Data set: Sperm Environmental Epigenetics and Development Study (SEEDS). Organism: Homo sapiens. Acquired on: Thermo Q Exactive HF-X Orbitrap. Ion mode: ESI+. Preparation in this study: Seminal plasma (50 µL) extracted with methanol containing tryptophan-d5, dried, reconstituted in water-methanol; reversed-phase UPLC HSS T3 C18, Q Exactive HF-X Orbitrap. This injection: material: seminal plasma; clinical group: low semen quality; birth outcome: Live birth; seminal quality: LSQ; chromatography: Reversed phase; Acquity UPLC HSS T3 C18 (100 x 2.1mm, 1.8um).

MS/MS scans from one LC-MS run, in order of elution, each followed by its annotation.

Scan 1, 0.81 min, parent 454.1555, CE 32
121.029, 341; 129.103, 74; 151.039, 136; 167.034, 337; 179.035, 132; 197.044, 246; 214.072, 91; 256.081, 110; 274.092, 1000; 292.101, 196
The ion is C17H28NO13+. Likely class: Organooxygen compounds.
Peak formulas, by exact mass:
  274.092 = C11H16NO7+
  256.081 = C11H14NO6+
  214.072 = C9H12NO5+
  197.044 = C9H9O5+
  179.035 = C9H7O4+
  167.034 = C8H7O4+
  151.039 = C8H7O3+
  121.029 = C7H5O2+

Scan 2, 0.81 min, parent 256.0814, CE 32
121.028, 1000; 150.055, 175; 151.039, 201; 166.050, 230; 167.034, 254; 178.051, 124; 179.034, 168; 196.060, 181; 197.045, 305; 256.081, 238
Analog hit: N-acetylneuraminate | CC(O)=NC1C(O)CC(O)(C(=O)O)OC1C(O)C(O)CO | [M+H-2H2O]+ | delta -18.0106 | -H2O. Ion formula C11H14NO6+. Treat the relationship as a lead only.
Peak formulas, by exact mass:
  256.081 = C11H14NO6+ (precursor)
  197.045 = C9H9O5+ loss of C2H5NO
  196.060 = C9H10NO4+ loss of C2H4O2
  179.034 = C9H7O4+ loss of C2H7NO2
  178.051 = C9H8NO3+ loss of C2H6O3
  167.034 = C8H7O4+ loss of C3H7NO2
  166.050 = C8H8NO3+ loss of C3H6O3
  151.039 = C8H7O3+
  150.055 = C8H8NO2+
  121.028 = C7H5O2+

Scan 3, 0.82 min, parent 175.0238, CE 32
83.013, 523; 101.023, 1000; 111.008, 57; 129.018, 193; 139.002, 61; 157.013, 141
The ion is C6H7O6+.
Peak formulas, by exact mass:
  157.013 = C6H5O5+ loss of H2O
  129.018 = C5H5O4+ loss of CH2O2
  111.008 = C5H3O3+ loss of CH2O2 + H2O
  101.023 = C4H5O3+ loss of C2H2O3
  83.013 = C4H3O2+ loss of C2H4O4

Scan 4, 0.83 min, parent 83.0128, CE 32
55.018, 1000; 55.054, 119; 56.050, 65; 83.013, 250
The ion is C4H3O2+.
Peak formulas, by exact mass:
  83.013 = C4H3O2+ (precursor)
  55.018 = C3H3O+ loss of CO

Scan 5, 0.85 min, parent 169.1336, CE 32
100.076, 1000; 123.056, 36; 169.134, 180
The ion is C9H17N2O+.
Peak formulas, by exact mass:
  169.134 = C9H17N2O+ (precursor)
  100.076 = C5H10NO+ loss of C4H7N

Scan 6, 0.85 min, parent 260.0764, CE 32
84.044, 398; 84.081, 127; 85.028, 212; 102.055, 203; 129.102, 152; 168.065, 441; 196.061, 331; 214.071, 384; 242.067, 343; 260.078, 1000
Likely formula C10H13NO7 ([M+H]+, ion C10H14NO7+).
Peak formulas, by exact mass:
  260.078 = C10H14NO7+ (precursor)
  242.067 = C10H12NO6+ loss of H2O
  214.071 = C9H12NO5+ loss of CH2O2
  196.061 = C9H10NO4+ loss of CH2O2 + H2O
  168.065 = C8H10NO3+ loss of C2H4O4
  102.055 = C4H8NO2+
  85.028 = C4H5O2+
  84.081 = C5H10N+
  84.044 = C4H6NO+
Candidates, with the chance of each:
  13% O=C(O)CCC(C(=O)O)N1C(=O)CCC1C(=O)O as [M+H]+ (in silico)
  5% 2-(1,3-dicarboxypropylamino)pentanedioic acid, O=C(O)CCC(NC(CCC(=O)O)C(=O)O)C(=O)O as [M+H-H2O]+
  82% something else

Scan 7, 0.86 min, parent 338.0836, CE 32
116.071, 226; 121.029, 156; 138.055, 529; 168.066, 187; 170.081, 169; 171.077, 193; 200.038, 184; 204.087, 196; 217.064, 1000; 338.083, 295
Likely formula C11H19N3O5S2 ([M+H]+, ion C11H20N3O5S2+). Likely class: Carboxylic acids and derivatives.
Peak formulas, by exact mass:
  338.083 = C11H20N3O5S2+ (precursor)
  217.064 = C8H13N2O3S+
  200.038 = C8H10NO3S+
  171.077 = C7H11N2O3+
  170.081 = C8H12NO3+
  168.066 = C8H10NO3+
  138.055 = C7H8NO2+
  121.029 = C7H5O2+
  116.071 = C5H10NO2+
Candidates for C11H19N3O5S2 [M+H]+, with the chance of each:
  22% NC(CSSCC(N)C(=O)N1CCCC1C(=O)O)C(=O)O (in silico)
  78% something else

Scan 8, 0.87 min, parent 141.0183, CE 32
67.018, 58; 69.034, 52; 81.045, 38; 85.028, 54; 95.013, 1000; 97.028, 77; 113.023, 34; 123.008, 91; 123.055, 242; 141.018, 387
The ion is C6H5O4+. Possibly formed in the source.
Peak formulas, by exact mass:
  141.018 = C6H5O4+ (precursor)
  97.028 = C5H5O2+ loss of CO2
  95.013 = C5H3O2+ loss of CH2O2
  85.028 = C4H5O2+ loss of C2O2
  69.034 = C4H5O+ loss of C2O3
  67.018 = C4H3O+ loss of C2H2O3

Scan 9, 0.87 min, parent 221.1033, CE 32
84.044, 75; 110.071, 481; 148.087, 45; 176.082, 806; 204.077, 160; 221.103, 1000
The ion is C10H13N4O2+.
Peak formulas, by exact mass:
  221.103 = C10H13N4O2+ (precursor)
  204.077 = C10H10N3O2+ loss of NH3
  176.082 = C9H10N3O+ loss of CH3NO
  148.087 = C8H10N3+ loss of C2H3NO2
  110.071 = C5H8N3+
  84.044 = C4H6NO+

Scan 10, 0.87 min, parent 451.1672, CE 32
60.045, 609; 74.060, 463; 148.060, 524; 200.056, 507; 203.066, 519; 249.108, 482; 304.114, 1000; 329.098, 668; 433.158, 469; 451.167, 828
Likely formula C16H26N4O11 ([M+H]+, ion C16H27N4O11+). Likely class: Polypeptides.
Peak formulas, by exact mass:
  451.167 = C16H27N4O11+ (precursor)
  433.158 = C16H25N4O10+ loss of H2O
  329.098 = C13H17N2O8+
  304.114 = C11H18N3O7+
  249.108 = C9H17N2O6+
  203.066 = C7H11N2O5+
  200.056 = C8H10NO5+
  148.060 = C5H10NO4+
  74.060 = C3H8NO+
  60.045 = C2H6NO+
Candidates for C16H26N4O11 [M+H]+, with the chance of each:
  20% CC(O)C(NC(=O)C(CC(=O)O)NC(=O)C(N)CO)C(=O)NC(CCC(=O)O)C(=O)O (in silico)
  80% something else

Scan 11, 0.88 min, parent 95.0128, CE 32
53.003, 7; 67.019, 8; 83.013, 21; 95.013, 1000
The ion is C5H3O2+. Possibly formed in the source.
Peak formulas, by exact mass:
  95.013 = C5H3O2+ (precursor)
  67.019 = C4H3O+ loss of CO
  53.003 = C3HO+ loss of C2H2O

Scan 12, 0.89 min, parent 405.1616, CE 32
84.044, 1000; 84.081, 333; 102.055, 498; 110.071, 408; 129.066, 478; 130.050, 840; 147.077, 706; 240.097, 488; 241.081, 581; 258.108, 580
Likely formula C15H24N4O9 ([M+H]+, ion C15H25N4O9+).
Peak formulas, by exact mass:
  241.081 = C10H13N2O5+
  240.097 = C10H14N3O4+
  147.077 = C5H11N2O3+
  130.050 = C5H8NO3+
  129.066 = C5H9N2O2+
  110.071 = C5H8N3+
  102.055 = C4H8NO2+
  84.081 = C5H10N+
  84.044 = C4H6NO+

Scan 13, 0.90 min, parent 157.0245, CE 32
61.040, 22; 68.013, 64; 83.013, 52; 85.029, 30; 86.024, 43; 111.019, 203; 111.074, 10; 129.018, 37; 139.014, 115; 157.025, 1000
Level 3: C5H4N2O4 | [M+H]+ | Orotic acid or isomer | O=C(O)c1cc(O)nc(O)n1.
Peak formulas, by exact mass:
  157.025 = C5H5N2O4+ (precursor)
  139.014 = C5H3N2O3+ loss of H2O
  111.019 = C4H3N2O2+ loss of CH2O2
  86.024 = C3H4NO2+ loss of C2HNO2
  68.013 = C3H2NO+ loss of C2H3NO3

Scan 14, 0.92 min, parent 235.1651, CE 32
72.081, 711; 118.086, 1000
The ion is C10H23N2O4+. Likely class: Carboxylic acids and derivatives.
Peak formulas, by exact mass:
  118.086 = C5H12NO2+
  72.081 = C4H10N+

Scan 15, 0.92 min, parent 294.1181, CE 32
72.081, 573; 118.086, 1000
Likely formula C11H19NO8 ([M+H]+, ion C11H20NO8+). Likely class: Carboxylic acids and derivatives.
Peak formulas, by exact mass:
  118.086 = C5H12NO2+
  72.081 = C4H10N+

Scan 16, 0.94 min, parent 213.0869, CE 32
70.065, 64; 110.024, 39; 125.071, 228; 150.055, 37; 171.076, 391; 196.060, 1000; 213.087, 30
The ion is C9H13N2O4+.
Peak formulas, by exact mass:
  213.087 = C9H13N2O4+ (precursor)
  196.060 = C9H10NO4+ loss of NH3
  171.076 = C7H11N2O3+ loss of C2H2O
  125.071 = C6H9N2O+ loss of C3H4O3
  70.065 = C4H8N+
Candidates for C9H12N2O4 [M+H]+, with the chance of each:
  30% 2-amino-5-(2,5-dioxopyrrol-1-yl)pentanoic acid, NC(CCCN1C(=O)C=CC1=O)C(=O)O
  70% something else

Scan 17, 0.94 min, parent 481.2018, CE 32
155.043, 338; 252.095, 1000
The ion is C18H30N6NaO8+.
Peak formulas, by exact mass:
  252.095 = C9H15N3NaO4+
  155.043 = C4H8N2NaO3+

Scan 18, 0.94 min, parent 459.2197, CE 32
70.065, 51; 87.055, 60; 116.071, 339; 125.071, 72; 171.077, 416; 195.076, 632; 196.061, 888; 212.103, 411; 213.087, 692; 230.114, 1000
The ion is C18H31N6O8+. Likely class: Carboxylic acids and derivatives.
Peak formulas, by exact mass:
  230.114 = C9H16N3O4+
  213.087 = C9H13N2O4+
  212.103 = C9H14N3O3+
  196.061 = C9H10NO4+
  195.076 = C9H11N2O3+
  171.077 = C7H11N2O3+
  125.071 = C6H9N2O+
  116.071 = C5H10NO2+
  87.055 = C3H7N2O+
  70.065 = C4H8N+

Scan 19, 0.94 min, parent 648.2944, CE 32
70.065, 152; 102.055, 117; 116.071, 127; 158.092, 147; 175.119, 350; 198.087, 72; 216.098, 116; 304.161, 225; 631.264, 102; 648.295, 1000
Likely formula C24H41N9O12 ([M+H]+, ion C24H42N9O12+).
Peak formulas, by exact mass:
  648.295 = C24H42N9O12+ (precursor)
  304.161 = C11H22N5O5+
  216.098 = C8H14N3O4+
  198.087 = C8H12N3O3+
  175.119 = C6H15N4O2+
  158.092 = C6H12N3O2+
  116.071 = C5H10NO2+
  102.055 = C4H8NO2+
  70.065 = C4H8N+
Candidates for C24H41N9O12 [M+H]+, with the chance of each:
  13% CC(O)C(NC(=O)C(N)CC(N)=O)C(=O)NC(CCC(=O)O)C(=O)NC(CCC(=O)O)C(=O)NC(CCCNC(=N)N)C(=O)O (in silico)
  87% something else

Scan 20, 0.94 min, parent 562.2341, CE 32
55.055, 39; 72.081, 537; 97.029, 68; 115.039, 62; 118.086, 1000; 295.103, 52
The ion is best explained as C21H40NO16+.
Peak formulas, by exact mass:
  295.103 = C11H19O9+
  118.086 = C5H12NO2+
  115.039 = C5H7O3+
  97.029 = C5H5O2+
  72.081 = C4H10N+

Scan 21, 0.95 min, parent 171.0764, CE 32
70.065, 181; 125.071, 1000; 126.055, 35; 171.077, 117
The ion is C7H11N2O3+. Likely class: Carboxylic acids and derivatives.
Peak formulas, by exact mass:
  171.077 = C7H11N2O3+ (precursor)
  125.071 = C6H9N2O+ loss of CH2O2
  70.065 = C4H8N+

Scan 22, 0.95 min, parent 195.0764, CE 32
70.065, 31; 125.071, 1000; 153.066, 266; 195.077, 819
The ion is C9H11N2O3+. Possibly formed in the source.
Peak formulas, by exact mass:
  195.077 = C9H11N2O3+ (precursor)
  153.066 = C7H9N2O2+ loss of C2H2O
  125.071 = C6H9N2O+ loss of C3H2O2

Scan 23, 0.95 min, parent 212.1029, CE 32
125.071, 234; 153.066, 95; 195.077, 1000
The ion is C9H14N3O3+. Likely class: Carboxylic acids and derivatives.
Peak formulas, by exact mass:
  195.077 = C9H11N2O3+ loss of NH3
  153.066 = C7H9N2O2+ loss of C2H5NO
  125.071 = C6H9N2O+ loss of C3H5NO2

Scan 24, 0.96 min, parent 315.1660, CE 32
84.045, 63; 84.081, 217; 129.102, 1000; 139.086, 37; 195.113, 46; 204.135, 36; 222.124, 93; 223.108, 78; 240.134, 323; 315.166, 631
The ion is C13H23N4O5+.
Peak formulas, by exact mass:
  315.166 = C13H23N4O5+ (precursor)
  240.134 = C11H18N3O3+ loss of C2H5NO2
  223.108 = C11H15N2O3+ loss of C2H8N2O2
  222.124 = C11H16N3O2+ loss of C2H7NO3
  195.113 = C10H15N2O2+
  129.102 = C6H13N2O+
  84.081 = C5H10N+
  84.045 = C4H6NO+

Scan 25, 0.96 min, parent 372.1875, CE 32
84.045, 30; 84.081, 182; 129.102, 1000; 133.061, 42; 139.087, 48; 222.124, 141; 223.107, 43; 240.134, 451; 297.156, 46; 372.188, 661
Likely formula C15H25N5O6 ([M+H]+, ion C15H26N5O6+). Likely class: Polypeptides.
Peak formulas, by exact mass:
  372.188 = C15H26N5O6+ (precursor)
  297.156 = C13H21N4O4+ loss of C2H5NO2
  240.134 = C11H18N3O3+
  223.107 = C11H15N2O3+
  222.124 = C11H16N3O2+
  139.087 = C7H11N2O+
  133.061 = C4H9N2O3+
  129.102 = C6H13N2O+
  84.081 = C5H10N+
Candidates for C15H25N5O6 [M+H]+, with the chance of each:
  20% NCCCCC(NC(=O)C1CCC(=O)N1)C(=O)NCC(=O)NCC(=O)O (in silico)
  80% something else

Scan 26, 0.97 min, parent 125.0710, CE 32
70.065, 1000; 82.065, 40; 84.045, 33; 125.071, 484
The ion is C6H9N2O+. Possibly formed in the source.
Peak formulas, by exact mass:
  125.071 = C6H9N2O+ (precursor)
  82.065 = C5H8N+ loss of HNCO
  70.065 = C4H8N+ loss of C2HNO

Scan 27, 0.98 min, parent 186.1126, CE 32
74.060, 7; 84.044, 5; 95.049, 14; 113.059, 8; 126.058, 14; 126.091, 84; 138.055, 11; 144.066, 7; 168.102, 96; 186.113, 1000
Likely formula C9H15NO3 ([M+H]+, ion C9H16NO3+).
Peak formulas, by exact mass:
  186.113 = C9H16NO3+ (precursor)
  168.102 = C9H14NO2+ loss of H2O
  144.066 = C6H10NO3+ loss of C3H6
  138.055 = C7H8NO2+ loss of C2H8O
  126.091 = C7H12NO+ loss of C2H4O2
  113.059 = C6H9O2+ loss of C3H7NO
  95.049 = C6H7O+ loss of C3H9NO2
  84.044 = C4H6NO+
  74.060 = C3H8NO+
Candidates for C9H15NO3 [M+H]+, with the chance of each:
  38% Ecgonine, CN1C2CCC1C(C(=O)O)C(O)C2
  6% 2-[(1R,5S)-3-oxa-9-azabicyclo[3.3.1]nonan-7-yl]acetic acid, O=C(O)CC1CC2COCC(C1)N2
  56% something else

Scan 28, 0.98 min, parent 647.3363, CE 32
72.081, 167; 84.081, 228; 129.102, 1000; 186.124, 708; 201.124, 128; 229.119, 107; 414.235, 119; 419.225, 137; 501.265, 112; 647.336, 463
Likely formula C26H46N8O11 ([M+H]+, ion C26H47N8O11+). Likely class: Carboxylic acids and derivatives.
Peak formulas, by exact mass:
  647.336 = C26H47N8O11+ (precursor)
  229.119 = C10H17N2O4+
  201.124 = C9H17N2O3+
  186.124 = C8H16N3O2+
  129.102 = C6H13N2O+
  84.081 = C5H10N+
  72.081 = C4H10N+

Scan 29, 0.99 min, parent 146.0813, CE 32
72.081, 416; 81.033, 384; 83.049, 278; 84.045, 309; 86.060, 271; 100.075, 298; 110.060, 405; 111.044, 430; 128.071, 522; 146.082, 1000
The ion is C6H12NO3+.
Peak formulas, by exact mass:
  146.082 = C6H12NO3+ (precursor)
  128.071 = C6H10NO2+ loss of H2O
  111.044 = C6H7O2+ loss of H2O + NH3
  110.060 = C6H8NO+ loss of 2 H2O
  100.075 = C5H10NO+ loss of CH2O2
  86.060 = C4H8NO+ loss of C2H4O2
  84.045 = C4H6NO+ loss of C2H6O2
  83.049 = C5H7O+ loss of CH5NO2
  81.033 = C5H5O+ loss of CH7NO2
  72.081 = C4H10N+ loss of C2H2O3

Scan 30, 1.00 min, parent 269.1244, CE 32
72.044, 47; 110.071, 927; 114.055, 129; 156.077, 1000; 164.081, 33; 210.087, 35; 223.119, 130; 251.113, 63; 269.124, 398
Level 2: N-Acetyl-L-carnosine | C11H16N4O4 | [M+H]+ | C(c1cnc[nH]1)C(NC(=O)CCNC(C)=O)C(=O)O. Class: Organic acids and derivatives > Peptidomimetics.
Peak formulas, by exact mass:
  269.124 = C11H17N4O4+ (precursor)
  223.119 = C10H15N4O2+ loss of CH2O2
  210.087 = C9H12N3O3+ (*CCC(=O)NC(Cc1cnc[nH]1)C(=O)O)
  164.081 = C8H10N3O+
  156.077 = C6H10N3O2+ (*NC(Cc1cnc[nH]1)C(=O)O)
  114.055 = C5H8NO2+ (*C(=O)CCNC(C)=O)
  110.071 = C5H8N3+ histidine immonium
  72.044 = C3H6NO+

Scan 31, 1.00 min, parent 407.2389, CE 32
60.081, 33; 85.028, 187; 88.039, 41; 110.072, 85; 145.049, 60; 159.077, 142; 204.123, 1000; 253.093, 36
The ion is C18H35N2O8+.
Peak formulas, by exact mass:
  204.123 = C9H18NO4+
  159.077 = C6H11N2O3+
  145.049 = C6H9O4+
  88.039 = C3H6NO2+
  85.028 = C4H5O2+

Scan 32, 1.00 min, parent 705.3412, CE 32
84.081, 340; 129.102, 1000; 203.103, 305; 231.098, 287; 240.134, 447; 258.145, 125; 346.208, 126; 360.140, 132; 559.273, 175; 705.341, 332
Likely formula C28H48N8O13 ([M+H]+, ion C28H49N8O13+).
Peak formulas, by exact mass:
  705.341 = C28H49N8O13+ (precursor)
  559.273 = C23H39N6O10+
  360.140 = C14H22N3O8+
  346.208 = C14H28N5O5+
  258.145 = C11H20N3O4+
  240.134 = C11H18N3O3+
  231.098 = C9H15N2O5+
  203.103 = C8H15N2O4+
  129.102 = C6H13N2O+
  84.081 = C5H10N+

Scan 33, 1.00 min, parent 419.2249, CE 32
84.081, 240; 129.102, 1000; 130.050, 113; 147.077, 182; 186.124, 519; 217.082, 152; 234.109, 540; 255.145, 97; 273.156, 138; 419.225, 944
Likely formula C16H30N6O7 ([M+H]+, ion C16H31N6O7+). Likely class: Polypeptides.
Peak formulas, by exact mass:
  419.225 = C16H31N6O7+ (precursor)
  273.156 = C11H21N4O4+
  255.145 = C11H19N4O3+
  234.109 = C8H16N3O5+
  217.082 = C8H13N2O5+
  186.124 = C8H16N3O2+
  147.077 = C5H11N2O3+
  130.050 = C5H8NO3+
  129.102 = C6H13N2O+
  84.081 = C5H10N+
Candidates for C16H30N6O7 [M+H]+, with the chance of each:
  18% NCCCCC(NC(=O)CN)C(=O)NC(CO)C(=O)NC(CCC(N)=O)C(=O)O (in silico)
  82% something else

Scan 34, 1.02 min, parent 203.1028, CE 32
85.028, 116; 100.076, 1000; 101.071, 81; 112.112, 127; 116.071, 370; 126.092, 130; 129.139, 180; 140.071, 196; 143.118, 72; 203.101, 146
The ion is C8H15N2O4+.
Peak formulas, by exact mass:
  203.101 = C8H15N2O4+ (precursor)
  140.071 = C7H10NO2+ loss of CH5NO2
  126.092 = C7H12NO+ loss of CH3NO3
  116.071 = C5H10NO2+ loss of C3H5NO2
  112.112 = C7H14N+ loss of CHNO4
  101.071 = C4H9N2O+
  100.076 = C5H10NO+
  85.028 = C4H5O2+

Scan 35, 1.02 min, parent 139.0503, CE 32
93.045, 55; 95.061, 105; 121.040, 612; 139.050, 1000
Urocanic acid, C6H6N2O2, [M+H]+, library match (level 2). SMILES O=C(O)C=Cc1cnc[nH]1.
Peak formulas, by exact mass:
  139.050 = C6H7N2O2+ (precursor)
  121.040 = C6H5N2O+ loss of H2O
  95.061 = C5H7N2+ loss of CO2
  93.045 = C5H5N2+ loss of CH2O2

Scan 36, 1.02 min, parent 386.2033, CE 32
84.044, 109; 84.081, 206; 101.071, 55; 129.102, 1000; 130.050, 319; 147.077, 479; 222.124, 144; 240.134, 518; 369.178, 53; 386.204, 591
The ion is C16H28N5O6+. Likely class: Polypeptides.
Peak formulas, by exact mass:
  386.204 = C16H28N5O6+ (precursor)
  369.178 = C16H25N4O6+ loss of NH3
  240.134 = C11H18N3O3+
  222.124 = C11H16N3O2+
  147.077 = C5H11N2O3+
  130.050 = C5H8NO3+
  129.102 = C6H13N2O+
  101.071 = C4H9N2O+
  84.081 = C5H10N+
  84.044 = C4H6NO+

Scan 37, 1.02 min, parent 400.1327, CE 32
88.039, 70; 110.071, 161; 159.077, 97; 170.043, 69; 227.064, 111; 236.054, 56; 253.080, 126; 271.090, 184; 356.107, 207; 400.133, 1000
Likely formula C14H23N3O9 ([M+Na]+, ion C14H23N3NaO9+).
Peak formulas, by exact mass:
  400.133 = C14H23N3NaO9+ (precursor)
  356.107 = C12H19N3NaO8+ loss of C2H4O
  271.090 = C9H16N2NaO6+
  253.080 = C9H14N2NaO5+
  236.054 = C9H11NNaO5+
  227.064 = C7H12N2NaO5+
  170.043 = C5H9NNaO4+
  159.077 = C6H11N2O3+
  110.071 = C5H8N3+
  88.039 = C3H6NO2+
Candidates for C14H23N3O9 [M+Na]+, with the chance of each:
  44% Thr-Glu-Glu, CC(O)C(N)C(=O)NC(CCC(=O)O)C(=O)NC(CCC(=O)O)C(=O)O
  56% something else

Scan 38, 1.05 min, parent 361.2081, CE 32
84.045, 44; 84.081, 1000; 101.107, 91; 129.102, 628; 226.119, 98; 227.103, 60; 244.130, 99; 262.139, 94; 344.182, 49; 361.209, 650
Likely formula C15H28N4O6 ([M+H]+, ion C15H29N4O6+).
Peak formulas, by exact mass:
  361.209 = C15H29N4O6+ (precursor)
  344.182 = C15H26N3O6+ loss of NH3
  262.139 = C10H20N3O5+ loss of C5H9NO
  244.130 = C10H18N3O4+
  227.103 = C10H15N2O4+
  226.119 = C10H16N3O3+
  129.102 = C6H13N2O+
  101.107 = C5H13N2+
  84.081 = C5H10N+
  84.045 = C4H6NO+
Candidates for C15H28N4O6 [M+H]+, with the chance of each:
  49% Lys-Val-Asp, CC(C)C(NC(=O)C(N)CCCCN)C(=O)NC(CC(=O)O)C(=O)O
  51% something else
